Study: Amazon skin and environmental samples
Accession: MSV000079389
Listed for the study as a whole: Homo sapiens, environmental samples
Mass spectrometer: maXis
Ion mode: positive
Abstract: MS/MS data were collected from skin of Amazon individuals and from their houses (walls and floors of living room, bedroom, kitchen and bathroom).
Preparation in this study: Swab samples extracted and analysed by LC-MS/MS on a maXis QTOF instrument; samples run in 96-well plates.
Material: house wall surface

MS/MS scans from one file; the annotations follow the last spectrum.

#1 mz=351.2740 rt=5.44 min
VS [50-100%]: m/z 89.0601 [C4H9O2+] 351.2743 [C18H39O6+ (precursor)]
S [15-50%]: m/z 133.0853 [C6H13O3+] 157.1582 [C10H21O+] 177.1109 201.1857 [C12H25O2+] 239.1487 [C10H23O6+]
M [4-15%]: m/z 113.1314 121.1005 [C9H13+] 134.0883 151.0939 155.1040 195.1240 [C8H19O5+] 217.1274 240.1525 245.2133 275.2009 307.2480 [C16H35O5+ loss of C2H4O]
#2 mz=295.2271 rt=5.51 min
VS [50-100%]: m/z 277.2167 [C18H29O2+ loss of H2O] 295.2274 [C18H31O3+ (precursor)]
S [15-50%]: m/z 109.1004 [C8H13+] 189.1108 279.2316
M [4-15%]: m/z 95.0868 97.1007 [C7H13+] 99.0797 [C6H11O+] 121.1004 [C9H13+] 125.0962 [C8H13O+] 133.1019 [C10H13+] 135.1175 [C10H15+] 137.0952 [C9H13O+] 155.1047 171.1025 [C9H15O3+] 179.1428 [C12H19O+] 259.2067 [C18H27O+ loss of 2 H2O] 278.2198
#3 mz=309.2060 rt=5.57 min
VS [50-100%]: m/z 291.1945 [C18H27O3+ loss of H2O]
S [15-50%]: m/z 137.0978 163.1102 207.1379 [C13H19O2+] 273.1868 292.2011
M [4-15%]: m/z 95.0859 [C7H11+] 107.0441 111.0797 [C7H11O+] 127.0713 165.0883 171.1128 175.1119 [C12H15O+] 189.1321 193.1234 [C12H17O2+] 245.1902 [C17H25O+ loss of CH2O2 + H2O] 263.1974 293.2093
#4 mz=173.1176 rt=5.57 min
VS [50-100%]: m/z 109.0997 155.1073 [C9H15O2+ loss of H2O]
S [15-50%]: m/z 85.0622 120.0905 173.1180 [C9H17O3+ (precursor)]
M [4-15%]: m/z 87.0447 [C4H7O2+ loss of C5H10O] 91.0517 99.0767 111.0812 [C7H11O+ loss of C2H6O2] 113.9638 119.0863 [C9H11+ loss of 3 H2O] 127.0736 131.0871 137.0933 142.0887 156.1138 157.1087 158.0595
#5 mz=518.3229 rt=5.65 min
VS [50-100%]: m/z 184.0734 [C5H15NO4P+] 518.3229 [C26H49NO7P+ (precursor)]
S [15-50%]: m/z 104.1059 [C5H14NO+]
M [4-15%]: m/z 135.1158 138.0955 145.1053 163.0190 166.0623 [C5H13NO3P+] 175.1251 185.0750 213.0108 258.1029 335.2223 [C20H31O4+] 360.7001 461.3201 500.3033 500.3313 515.3018
#6 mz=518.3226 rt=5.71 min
VS [50-100%]: m/z 184.0750 [C12H10NO+] 515.2656 516.2620 518.3228 [C26H49NO7P+ (precursor)]
S [15-50%]: m/z 97.0978 104.1068 [C5H14NO+] 139.1107 171.1049 [C12H13N+•] 175.1507 209.1492 211.0915 263.2384 [C18H31O+] 335.2188 337.2745 [C21H37O3+] 463.3323 501.3260 515.3323 516.3049
#7 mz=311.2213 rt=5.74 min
VS [50-100%]: m/z 293.2098 [C18H29O3+ loss of H2O]
S [15-50%]: m/z 107.0857 [C8H11+] 275.2026
M [4-15%]: m/z 81.0708 [C6H9+] 83.0844 99.0816 123.1158 125.0970 [C8H13O+] 149.1314 [C11H17+] 151.1121 [C10H15O+] 155.1067 [C9H15O2+] 173.1192 195.1346 257.1854 277.2126 291.1908 294.2178 311.2188 [C18H31O4+ (precursor)]
#8 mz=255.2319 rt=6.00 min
VS [50-100%]: m/z 219.2100 [C16H27+ loss of 2 H2O] 237.2214 [C16H29O+ loss of H2O] 255.2319 [C16H31O2+ (precursor)]
S [15-50%]: m/z 83.0852 [C6H11+] 85.1017 [C6H13+] 95.0879 97.1012 [C7H13+] 111.0809 [C7H11O+] 121.1004 [C9H13+] 149.1335 153.1264 [C10H17O+] 157.1212 167.1417 171.1380 [C10H19O2+ loss of C6H12] 172.0908 179.1072 220.2206 238.2222
#9 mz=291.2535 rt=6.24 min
VS [50-100%]: m/z 89.0596 151.0963 [C6H15O4+]
S [15-50%]: m/z 85.1009 [C6H13+] 133.0864 291.2544 [C16H35O4+ (precursor)]
M [4-15%]: m/z 141.1613 152.0987 159.1160 185.1901 [C12H25O+] 229.2165 [C14H29O2+ loss of C2H6O2] 273.1864
W [0-4%]: m/z 90.0638 99.1156 244.1621
#10 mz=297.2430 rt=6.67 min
VS [50-100%]: m/z 183.1385 [C11H19O2+] 279.2326 [C18H31O2+ loss of H2O]
S [15-50%]: m/z 99.0797 [C6H11O+] 169.1216 [C10H17O2+] 251.2380 [C17H31O+ loss of CH2O2] 280.2349 297.2421 [C18H33O3+ (precursor)]
M [4-15%]: m/z 95.0852 [C7H11+] 109.1010 [C8H13+] 135.1165 [C10H15+] 141.1266 [C9H17O+] 147.1155 153.1281 [C10H17O+] 163.1465 169.1591 [C11H21O+] 233.2235 252.2378 261.2196 [C18H29O+ loss of 2 H2O]
#11 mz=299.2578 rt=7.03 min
VS [50-100%]: m/z 97.1014 [C7H13+] 263.2356 [C18H31O+ loss of 2 H2O] 299.2585 [C18H35O3+ (precursor)]
S [15-50%]: m/z 95.0859 [C7H11+] 107.0837 109.1007 [C8H13+] 111.1169 [C8H15+] 121.0990 123.1158 [C9H15+] 147.1182 155.1432 [C10H19O+] 163.1482 [C12H19+] 165.1277 193.1570 245.2247 264.2366 281.2473 [C18H33O2+ loss of H2O]
M [4-15%]: m/z 133.1001 [C10H13+]
#12 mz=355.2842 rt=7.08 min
VS [50-100%]: m/z 263.2376 [C18H31O+ loss of C3H8O3] 337.2722 [C21H37O3+ loss of H2O] 355.2844 [C21H39O4+ (precursor)]
S [15-50%]: m/z 95.0847 [C7H11+] 245.2263 [C18H29+] 246.2289 264.2401
M [4-15%]: m/z 97.1026 109.1022 [C8H13+] 121.1023 123.1159 [C9H15+] 135.1154 149.1326 [C11H17+] 163.1462 165.1662 175.1476 [C13H19+] 179.1784 [C13H23+] 338.2772
#13 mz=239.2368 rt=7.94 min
VS [50-100%]: m/z 95.0851 [C7H11+]
S [15-50%]: m/z 81.0687 83.0860 [C6H11+] 85.1002 [C6H13+] 109.1018 [C8H13+] 137.1337 221.2333 239.2359 [C16H31O+ (precursor)]
M [4-15%]: m/z 83.0731 111.1169 [C8H15+] 121.1035 141.1652 151.1501 165.1620 172.0972 179.1843 221.1136 221.1535
#14 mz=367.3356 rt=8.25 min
VS [50-100%]: m/z 367.3359 [C27H43+ (precursor)]
S [15-50%]: m/z 119.0855 [C9H11+] 133.1010 [C10H13+] 145.1021 [C11H13+] 159.1176 [C12H15+]
M [4-15%]: m/z 95.0854 [C7H11+] 109.1005 [C8H13+] 125.1336 131.0860 [C10H11+] 147.1147 157.1030 173.1302 193.1943 [C14H25+] 213.1640 [C16H21+] 241.1961 [C18H25+] 247.2368 261.2567 [C19H33+] 299.2718 [C22H35+ loss of C5H8]
#15 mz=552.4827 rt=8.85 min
VS [50-100%]: m/z 133.0853 535.4544 [C30H63O7+ loss of NH3] 552.4842 [C30H66NO7+ (precursor)]
S [15-50%]: m/z 89.0590 177.1117 283.1747 [C12H27O7+] 536.4594 550.6271
M [4-15%]: m/z 111.1157 113.1333 [C8H17+] 127.1480 [C9H19+] 135.0890 221.1407 298.3500 341.3364 385.3647 537.4614 538.4620

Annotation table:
1 (351.2740): C18H39O6+; most likely C18H38O6 as [M+H]+. No structure assigned.
Candidates for C18H38O6 [M+H]+, with the chance of each: 0.27 3,6,9,12,15-Pentaoxatricosan-1-ol, CCCCCCCCOCCOCCOCCOCCOCCO; 0.73 not listed
2 (295.2271): Ion formula C18H31O3+; adduct and structure open.
3 (309.2060): Ion formula C18H29O4+; adduct and structure open.
4 (173.1176): C9H17O3+; most likely C9H16O3 as [M+H]+. No structure assigned.
Candidates for C9H16O3 [M+H]+, with the chance of each: 0.11 5-[(2S)-1-hydroxypropan-2-yl]-3,4-dimethyloxolan-2-one, CC(CO)C1OC(=O)C(C)C1C; 0.89 not listed
5 (518.3229): Lipid: LPC 18:3 (C26H48NO7P, [M+H]+).
6 (518.3226): LPC 18:3, C26H48NO7P, [M+H]+; lysophosphatidylcholine by its class-specific fragments.
7 (311.2213): Ion formula C18H31O4+; adduct and structure open.
8 (255.2319): Ion formula C16H31O2+; adduct and structure open.
Candidates for C16H30O2 [M+H]+, with the chance of each: 0.10 5-hexadecanolide, CCCCCCCCCCCC1CCCC(=O)O1; 0.90 not listed
9 (291.2535): C16H35O4+; most likely C16H34O4 as [M+H]+. No structure assigned.
Candidates for C16H34O4 [M+H]+, with the chance of each: 0.33 2-[2-(2-decoxyethoxy)ethoxy]ethanol, CCCCCCCCCCOCCOCCOCCO; 0.09 2-[2-(2-decan-2-yloxyethoxy)ethoxy]ethanol, CCCCCCCCC(C)OCCOCCOCCO; 0.58 not listed
10 (297.2430): C18H33O3+; most likely C18H32O3 as [M+H]+. No structure assigned.
11 (299.2578): Ion formula C18H35O3+; adduct and structure open.
12 (355.2842): C21H38O4, seen as [M+H]+: MG 18:2. The chain is known only by its carbons and double bonds.
13 (239.2368): Ion formula C16H31O+; adduct and structure open.
14 (367.3356): Ion formula C27H43+; adduct and structure open.
Candidates, with the chance of each: 0.14 7alpha-Hydroxycholesterol, CC(C)CCCC(C)C1CCC2C3C(O)C=C4CC(O)CCC4(C)C3CCC12C as [M+H-2H2O]+; 0.07 CC(C)CCCC(C)C1CCC2C3=CC=C4C=CCCC4(C)C3CCC21C as [M+H]+; 0.79 not listed
15 (552.4827): C30H66NO7+; most likely C30H62O7 as [M+NH4]+. No structure assigned. Likely class: Organooxygen compounds.
Candidates for C30H62O7 [M+NH4]+, with the chance of each: 0.49 CCCCCCCCCCCCCCCCCCOCCOCCOCCOCCOCCOCCO; 0.51 not listed
